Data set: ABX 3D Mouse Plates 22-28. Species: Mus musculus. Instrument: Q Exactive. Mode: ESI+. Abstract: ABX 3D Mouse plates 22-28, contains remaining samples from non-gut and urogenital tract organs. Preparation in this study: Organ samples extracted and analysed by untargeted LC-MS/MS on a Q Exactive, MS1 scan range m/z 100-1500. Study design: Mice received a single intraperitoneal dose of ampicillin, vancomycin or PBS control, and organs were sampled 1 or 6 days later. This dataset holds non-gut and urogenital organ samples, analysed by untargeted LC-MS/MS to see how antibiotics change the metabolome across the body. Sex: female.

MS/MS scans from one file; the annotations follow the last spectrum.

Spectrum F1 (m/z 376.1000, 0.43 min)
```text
(136.062,100.0) <C5H6N5+>
(86.097,13.7) <C5H12N+>
(84.081,12.3) <C5H10N+>
(72.081,6.1) <C4H10N+>
(129.102,5.6) <C6H13N2O+>
(70.065,5.4) <C4H8N+>
(127.016,5.1) <C2H8O4P+>
(98.984,4.3) <H4O4P+>
(164.994,3.9)
(343.160,3.6)
(285.879,3.2)
(274.160,3.1)
(115.936,3.1)
(347.751,3.1)
(155.863,2.5)
(84.044,2.5)
(64.065,2.5)
(61.983,2.4)
(59.909,2.2)
```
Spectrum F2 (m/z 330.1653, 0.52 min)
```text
(70.065,100.0) <C4H8N+>
(185.092,40.5) <C8H13N2O3+>
(215.139,24.8) <C10H19N2O3+>
(72.081,22.9) <C4H10N+>
(136.061,22.8) <C4H10NO4+>
(213.086,20.9) <C9H13N2O4+>
(86.096,9.0) <C5H12N+>
(88.040,8.9) <C3H6NO2+>
(129.102,8.8) <C6H13N2O+>
(167.081,8.0) <C8H11N2O2+>
(292.088,6.0)
(279.813,5.4)
(81.890,5.2)
(89.021,4.8)
(56.993,4.2)
```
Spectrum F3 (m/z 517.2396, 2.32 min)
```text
(110.071,100.0) <C5H8N3+>
(285.134,29.8) <C15H17N4O2+>
(257.140,28.5) <C14H17N4O+>
(212.118,11.8) <C13H14N3+>
(120.080,9.5) <C8H10N+>
(70.065,9.3) <C4H8N+>
(72.081,8.4) <C4H10N+>
(413.241,6.3)
(84.081,5.7) <C5H10N+>
(83.060,5.5) <C4H7N2+>
(122.066,5.2)
```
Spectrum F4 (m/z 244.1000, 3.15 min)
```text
(244.100,100.0) <precursor>
(170.100,31.9) <C9H16NS+ (loss of C2H2O3)>
(198.094,29.9) <C10H16NOS+ (loss of CH2O2)>
(216.105,26.6) <C10H18NO2S+ (loss of CO)>
(144.084,12.8) <C7H14NS+>
(127.057,4.4) <C7H11S+>
(84.960,3.6)
(180.084,3.3) <C10H14NS+ (loss of CH2O2 + H2O)>
(141.038,3.3)
(100.022,3.1) <C4H6NS+>
(86.096,3.0) <C5H12N+>
(153.953,3.0)
(150.122,2.6)
(59.079,2.5)
```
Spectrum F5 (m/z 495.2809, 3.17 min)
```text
(86.096,100.0) <C5H12N+>
(223.107,75.8) <C11H15N2O3+>
(245.185,30.7) <C12H25N2O3+>
(251.103,24.1) <C12H15N2O4+>
(136.075,19.6) <C8H10NO+>
(70.066,10.4) <C4H8N+>
(84.081,6.9) <C5H10N+>
(72.081,6.1) <C4H10N+>
(333.046,6.1)
(58.003,4.9)
(98.137,4.7)
(56.918,4.2)
```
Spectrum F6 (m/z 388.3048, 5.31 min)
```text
(85.028,100.0) <C4H5O2+>
(388.305,64.1) <precursor>
(60.081,6.3) <C3H10N+>
(145.049,6.2) <C6H9O4+>
(157.182,3.1)
```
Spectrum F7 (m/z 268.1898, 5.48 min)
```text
(268.190,100.0) <precursor>
(222.185,54.9) <C14H24NO+ (loss of CH2O2)>
(111.080,21.1) <C7H11O+>
(69.070,6.8) <C5H9+>
(55.018,6.6) <C3H3O+>
(223.188,5.9)
(226.252,5.6)
(81.070,4.6) <C6H9+>
(163.919,4.6)
(83.086,4.5) <C6H11+>
(106.115,4.4)
(64.080,4.0)
(96.045,3.8) <C5H6NO+>
(52.930,3.1)
```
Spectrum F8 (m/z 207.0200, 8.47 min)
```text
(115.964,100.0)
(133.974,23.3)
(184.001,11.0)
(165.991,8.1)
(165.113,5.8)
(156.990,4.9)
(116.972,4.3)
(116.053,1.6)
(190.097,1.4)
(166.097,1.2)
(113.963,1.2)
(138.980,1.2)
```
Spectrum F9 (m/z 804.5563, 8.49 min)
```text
(184.073,100.0) <C5H15NO4P+>
(86.096,19.5) <C5H12N+>
(146.982,13.8)
(185.077,4.4)
(135.130,2.7)
(209.956,2.5)
(108.080,2.4)
(54.934,1.8)
```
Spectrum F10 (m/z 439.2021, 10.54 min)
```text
(327.077,100.0) <C18H16O4P+>
(383.141,59.1) <C22H24O4P+ (loss of C4H8)>
(439.202,37.4) <precursor>
(57.070,30.5) <C4H9+>
(328.082,6.2)
(133.978,5.0)
(175.104,4.1)
(63.954,3.9)
(67.014,3.5)
```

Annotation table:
F1 (376.1000): Ion C12H19N5O7P+, likely [M+H]+ of C12H18N5O7P; structure open. Likely class: Purine nucleotides. Confidence 0.97.
Ranked candidates for C12H18N5O7P [M+H]+: CCOP(=O)(O)OC1C(O)C(CO)OC1n1cnc2c(N)ncnc21 (in silico) 0.14; CCOP(=O)(O)OC1C(CO)OC(n2cnc3c(N)ncnc32)C1O (in silico) 0.07; other 0.79
F2 (330.1653): Ion C14H24N3O6+, likely [M+H]+ of C14H23N3O6; structure open. Confidence 0.94.
F3 (517.2396): Ion C24H33N6O7+, likely [M+H]+ of C24H32N6O7; structure open. Likely class: Polypeptides.
Ranked candidates for C24H32N6O7 [M+H]+: CC(C)C(NC(=O)C(Cc1ccccc1)NC(=O)C(N)Cc1cnc[nH]1)C(=O)NC(CC(=O)O)C(=O)O (in silico) 0.10; CC(C)C(NC(=O)C(CC(=O)O)NC(=O)C(Cc1ccccc1)NC(=O)C(N)Cc1cnc[nH]1)C(=O)O (in silico) 0.08; other 0.82
F4 (244.1000): Ion C11H18NO3S+, likely [M+H]+ of C11H17NO3S; structure open. Confidence 0.74.
F5 (495.2809): Ion C24H39N4O7+, likely [M+H]+ of C24H38N4O7; structure open. Likely class: Polypeptides. Confidence 0.94.
F6 (388.3048): Composition C21H42NO5+; not identified further. Likely class: Fatty Acyls.
F7 (268.1898): Ion C15H26NO3+, likely [M+H]+ of C15H25NO3; structure open. Likely class: Carboxylic acids and derivatives.
F8 (207.0200): Not annotated.
F9 (804.5563): Lipid PC 38:7 (C46H78NO8P, [M+H]+); chains and positions are not fixed.
F10 (439.2021): Ion C26H32O4P+, likely [M+H]+ of C26H31O4P; structure open. Confidence 0.98.
Ranked candidates for C26H31O4P [M+H]+: bis(4-tert-butylphenyl) phenyl phosphate, CC(C)(C)c1ccc(OP(=O)(Oc2ccccc2)Oc2ccc(C(C)(C)C)cc2)cc1 0.16; bis(2-tert-butylphenyl) phenyl phosphate, CC(C)(C)c1ccccc1OP(=O)(Oc1ccccc1)Oc1ccccc1C(C)(C)C 0.15; (2,4-ditert-butylphenyl) diphenyl phosphate, CC(C)(C)c1ccc(OP(=O)(Oc2ccccc2)Oc2ccccc2)c(C(C)(C)C)c1 0.05; bis(3-tert-butylphenyl) phenyl phosphate, CC(C)(C)c1cccc(OP(=O)(Oc2ccccc2)Oc2cccc(C(C)(C)C)c2)c1 0.03; other 0.61
